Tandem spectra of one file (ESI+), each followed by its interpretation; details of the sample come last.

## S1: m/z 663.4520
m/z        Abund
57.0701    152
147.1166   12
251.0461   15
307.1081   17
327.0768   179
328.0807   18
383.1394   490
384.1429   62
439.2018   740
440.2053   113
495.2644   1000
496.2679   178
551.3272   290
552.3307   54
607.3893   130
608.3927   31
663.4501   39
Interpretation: Composition C42H64O4P+; not identified further. Likely class: Organic phosphoric acids and derivatives. Estimated probability 0.95. Retention 673 s.
Annotated peaks: m/z 57.0701 C4H9+; m/z 327.0768 C18H16O4P+; m/z 383.1394 C22H24O4P+; m/z 439.2018 C26H32O4P+; m/z 495.2644 C30H40O4P+; m/z 551.3272 C34H48O4P+; m/z 607.3893 C38H56O4P+ (loss of C4H8); m/z 663.4501 precursor

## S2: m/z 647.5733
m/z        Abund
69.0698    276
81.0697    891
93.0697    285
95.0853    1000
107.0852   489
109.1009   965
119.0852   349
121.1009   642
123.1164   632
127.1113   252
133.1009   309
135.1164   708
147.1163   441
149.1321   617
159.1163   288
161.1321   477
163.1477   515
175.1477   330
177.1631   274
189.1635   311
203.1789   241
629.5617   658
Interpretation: The ion is best explained as C45H75O2+. Retention 622 s.
Annotated peaks: m/z 69.0698 C5H9+; m/z 81.0697 C6H9+; m/z 93.0697 C7H9+; m/z 95.0853 C7H11+; m/z 107.0852 C8H11+; m/z 109.1009 C8H13+; m/z 119.0852 C9H11+; m/z 121.1009 C9H13+; m/z 123.1164 C9H15+; m/z 127.1113 C8H15O+; m/z 133.1009 C10H13+; m/z 135.1164 C10H15+; m/z 147.1163 C11H15+; m/z 149.1321 C11H17+; m/z 159.1163 C12H15+; m/z 161.1321 C12H17+; m/z 163.1477 C12H19+; m/z 175.1477 C13H19+; m/z 177.1631 C13H21+; m/z 189.1635 C14H21+; m/z 203.1789 C15H23+; m/z 629.5617 C45H73O+ (loss of H2O)

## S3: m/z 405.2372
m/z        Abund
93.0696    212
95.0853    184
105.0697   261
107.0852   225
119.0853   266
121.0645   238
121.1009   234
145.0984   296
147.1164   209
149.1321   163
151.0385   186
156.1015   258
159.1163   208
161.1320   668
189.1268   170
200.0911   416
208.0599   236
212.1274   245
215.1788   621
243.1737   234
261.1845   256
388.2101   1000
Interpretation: Composition C22H33N2O5+; not identified further. Estimated probability 1.00. Retention 396 s.
Annotated peaks: m/z 93.0696 C7H9+; m/z 95.0853 C7H11+; m/z 105.0697 C8H9+; m/z 107.0852 C8H11+; m/z 119.0853 C9H11+; m/z 121.0645 C8H9O+; m/z 121.1009 C9H13+; m/z 147.1164 C11H15+; m/z 149.1321 C11H17+; m/z 151.0385 C8H7O3+; m/z 156.1015 C8H14NO2+; m/z 159.1163 C12H15+; m/z 161.1320 C12H17+; m/z 189.1268 C13H17O+; m/z 200.0911 C9H14NO4+; m/z 208.0599 C10H10NO4+; m/z 212.1274 C11H18NO3+; m/z 215.1788 C16H23+; m/z 243.1737 C17H23O+; m/z 261.1845 C17H25O2+; m/z 388.2101 C22H30NO5+ (loss of NH3)

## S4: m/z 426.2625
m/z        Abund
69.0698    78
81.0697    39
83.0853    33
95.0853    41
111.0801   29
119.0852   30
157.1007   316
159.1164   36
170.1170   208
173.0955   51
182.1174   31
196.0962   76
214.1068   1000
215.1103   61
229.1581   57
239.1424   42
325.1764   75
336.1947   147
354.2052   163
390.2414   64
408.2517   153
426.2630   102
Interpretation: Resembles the [M+H]+ spectrum of a known compound (CCC(C)c1c(O)c(C(=O)C2C3C(C)CC(C)CC3C=CC2C2(C)OC2C)c(O)n1C, m/z 430.2952); the precursor differs by -H4. That gives C26H35NO4 ([M+H]+). Most simply four fewer hydrogens (two more double bonds or rings), position undetermined. Treat the relationship as a lead only. Retention 416 s.
Annotated peaks: m/z 69.0698 C5H9+; m/z 81.0697 C6H9+; m/z 95.0853 C7H11+; m/z 119.0852 C9H11+; m/z 157.1007 C12H13+; m/z 159.1164 C12H15+; m/z 170.1170 C9H16NO2+; m/z 182.1174 C10H16NO2+; m/z 196.0962 C10H14NO3+; m/z 214.1068 C10H16NO4+; m/z 239.1424 C17H19O+; m/z 336.1947 C22H26NO2+ (loss of C4H10O2); m/z 354.2052 C22H28NO3+ (loss of C4H8O); m/z 390.2414 C26H32NO2+ (loss of 2 H2O); m/z 408.2517 C26H34NO3+ (loss of H2O); m/z 426.2630 precursor

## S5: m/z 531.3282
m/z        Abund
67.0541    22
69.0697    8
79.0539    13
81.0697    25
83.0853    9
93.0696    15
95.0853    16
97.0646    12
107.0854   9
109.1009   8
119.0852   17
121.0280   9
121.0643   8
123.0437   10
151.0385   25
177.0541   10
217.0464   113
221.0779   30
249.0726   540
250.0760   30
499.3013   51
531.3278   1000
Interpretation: C29H48NaO7+; most likely C29H48O7 as [M+Na]+. No structure assigned. Estimated probability 0.98. Retention 516 s.
Annotated peaks: m/z 67.0541 C5H7+; m/z 81.0697 C6H9+; m/z 151.0385 C8H7O3+; m/z 217.0464 C10H10NaO4+; m/z 221.0779 C10H14NaO4+; m/z 249.0726 C11H14NaO5+; m/z 499.3013 C28H44NaO6+ (loss of CH4O); m/z 531.3278 precursor

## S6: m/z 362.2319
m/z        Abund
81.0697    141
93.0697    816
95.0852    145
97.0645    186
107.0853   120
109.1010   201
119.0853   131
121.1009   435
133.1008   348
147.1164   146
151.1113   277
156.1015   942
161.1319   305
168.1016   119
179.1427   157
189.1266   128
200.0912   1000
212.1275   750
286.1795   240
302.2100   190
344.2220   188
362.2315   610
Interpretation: C21H32NO4+; most likely C21H31NO4 as [M+H]+. No structure assigned. Estimated probability 0.81. Retention 389 s.
Annotated peaks: m/z 81.0697 C6H9+; m/z 93.0697 C7H9+; m/z 95.0852 C7H11+; m/z 97.0645 C6H9O+; m/z 107.0853 C8H11+; m/z 109.1010 C8H13+; m/z 119.0853 C9H11+; m/z 121.1009 C9H13+; m/z 133.1008 C10H13+; m/z 147.1164 C11H15+; m/z 151.1113 C10H15O+; m/z 156.1015 C8H14NO2+; m/z 161.1319 C12H17+; m/z 168.1016 C9H14NO2+; m/z 179.1427 C12H19O+; m/z 189.1266 C13H17O+; m/z 200.0912 C9H14NO4+; m/z 212.1275 C11H18NO3+; m/z 286.1795 C18H24NO2+ (loss of C3H8O2); m/z 302.2100 C19H28NO2+ (loss of C2H4O2); m/z 344.2220 C21H30NO3+ (loss of H2O); m/z 362.2315 precursor

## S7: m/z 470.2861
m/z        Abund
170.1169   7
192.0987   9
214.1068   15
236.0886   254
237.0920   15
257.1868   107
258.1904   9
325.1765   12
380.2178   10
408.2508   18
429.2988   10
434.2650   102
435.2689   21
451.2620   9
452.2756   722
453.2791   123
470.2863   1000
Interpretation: C26H41NNaO5+; most likely C26H41NO5 as [M+Na]+. No structure assigned. Estimated probability 0.97. Retention 420 s.
Annotated peaks: m/z 236.0886 C10H15NNaO4+; m/z 257.1868 C16H26NaO+; m/z 452.2756 C26H39NNaO4+ (loss of H2O); m/z 470.2863 precursor

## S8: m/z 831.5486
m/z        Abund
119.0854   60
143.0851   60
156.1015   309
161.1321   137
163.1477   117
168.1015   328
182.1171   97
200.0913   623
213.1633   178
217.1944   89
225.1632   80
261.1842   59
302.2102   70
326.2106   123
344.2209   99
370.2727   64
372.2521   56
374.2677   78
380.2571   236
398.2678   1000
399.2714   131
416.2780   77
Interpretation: Composition C50H75N2O8+; not identified further. This ion alone may not settle the call. Estimated probability 0.94. Retention 461 s.
Annotated peaks: m/z 119.0854 C9H11+; m/z 143.0851 C11H11+; m/z 156.1015 C8H14NO2+; m/z 161.1321 C12H17+; m/z 163.1477 C12H19+; m/z 168.1015 C9H14NO2+; m/z 182.1171 C10H16NO2+; m/z 200.0913 C9H14NO4+; m/z 213.1633 C16H21+; m/z 217.1944 C16H25+; m/z 225.1632 C17H21+; m/z 261.1842 C17H25O2+; m/z 302.2102 C19H28NO2+; m/z 326.2106 C21H28NO2+; m/z 344.2209 C21H30NO3+; m/z 370.2727 C24H36NO2+; m/z 372.2521 C23H34NO3+; m/z 374.2677 C23H36NO3+; m/z 380.2571 C25H34NO2+; m/z 398.2678 C25H36NO3+; m/z 416.2780 C25H38NO4+

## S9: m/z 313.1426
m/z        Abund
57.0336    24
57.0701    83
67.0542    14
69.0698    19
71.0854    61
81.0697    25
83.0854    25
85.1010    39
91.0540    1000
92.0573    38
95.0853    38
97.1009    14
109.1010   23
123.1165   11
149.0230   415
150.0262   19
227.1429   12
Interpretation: Composition C19H21O4+; not identified further. Likely class: Benzene and substituted derivatives. Estimated probability 1.00. Retention 414 s.
Annotated peaks: m/z 57.0701 C4H9+; m/z 71.0854 C5H11+; m/z 91.0540 C7H7+; m/z 149.0230 C8H5O3+

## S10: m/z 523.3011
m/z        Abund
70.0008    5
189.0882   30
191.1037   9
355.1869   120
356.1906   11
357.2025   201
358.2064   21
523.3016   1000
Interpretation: C30H44NaO6+; most likely C30H44O6 as [M+Na]+. No structure assigned. Estimated probability 0.96. Retention 527 s.
Annotated peaks: m/z 189.0882 C10H14NaO2+; m/z 191.1037 C10H16NaO2+; m/z 355.1869 C20H28NaO4+; m/z 357.2025 C20H30NaO4+; m/z 523.3016 precursor

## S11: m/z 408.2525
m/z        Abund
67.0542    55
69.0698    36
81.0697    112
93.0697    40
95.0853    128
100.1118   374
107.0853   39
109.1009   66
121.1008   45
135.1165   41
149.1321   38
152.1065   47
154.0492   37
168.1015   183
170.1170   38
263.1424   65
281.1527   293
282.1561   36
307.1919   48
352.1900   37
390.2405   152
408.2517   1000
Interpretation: The ion is best explained as C26H34NO3+. Retention 391 s.
Annotated peaks: m/z 67.0542 C5H7+; m/z 69.0698 C5H9+; m/z 81.0697 C6H9+; m/z 93.0697 C7H9+; m/z 95.0853 C7H11+; m/z 100.1118 C6H14N+; m/z 107.0853 C8H11+; m/z 109.1009 C8H13+; m/z 121.1008 C9H13+; m/z 135.1165 C10H15+; m/z 149.1321 C11H17+; m/z 152.1065 C9H14NO+; m/z 154.0492 C7H8NO3+; m/z 168.1015 C9H14NO2+; m/z 170.1170 C9H16NO2+; m/z 263.1424 C19H19O+; m/z 281.1527 C19H21O2+; m/z 307.1919 C21H25NO+•; m/z 352.1900 C22H26NO3+ (loss of C4H8); m/z 390.2405 C26H32NO2+ (loss of H2O); m/z 408.2517 precursor

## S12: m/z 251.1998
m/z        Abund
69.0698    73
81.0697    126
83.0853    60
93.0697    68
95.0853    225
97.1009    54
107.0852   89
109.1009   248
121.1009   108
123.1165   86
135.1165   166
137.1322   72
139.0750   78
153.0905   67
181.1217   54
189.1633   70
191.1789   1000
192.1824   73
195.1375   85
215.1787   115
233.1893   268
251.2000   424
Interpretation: Sclareolide, C16H26O2, [M+H]+, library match (level 2). SMILES CC1(C)CCCC2(C)C1CCC1(C)OC(=O)CC12. Class: Naphthofurans. Retention 422 s.
Annotated peaks: m/z 69.0698 C5H9+; m/z 81.0697 C6H9+; m/z 83.0853 C6H11+; m/z 93.0697 C7H9+; m/z 95.0853 C7H11+; m/z 97.1009 C7H13+; m/z 107.0852 C8H11+; m/z 109.1009 C8H13+; m/z 121.1009 C9H13+; m/z 123.1165 C9H15+; m/z 135.1165 C10H15+; m/z 137.1322 C10H17+; m/z 139.0750 C8H11O2+; m/z 153.0905 C9H13O2+ (loss of C7H14); m/z 181.1217 C11H17O2+ (loss of C5H10); m/z 189.1633 C14H21+ (loss of C2H6O2); m/z 191.1789 C14H23+ (loss of C2H4O2); m/z 195.1375 C12H19O2+ (loss of C4H8); m/z 215.1787 C16H23+ (loss of 2 H2O); m/z 233.1893 C16H25O+ (loss of H2O); m/z 251.2000 precursor

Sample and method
Source: Alternaria
Acquired on: Q Exactive
Time: 3 weeks
Material: fungal culture extract
Extract: ethyl acetate
Method: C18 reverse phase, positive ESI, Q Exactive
Project: Chemical and Genetic Fungal Diversity
Tags: LCMS, ALTERNARIA
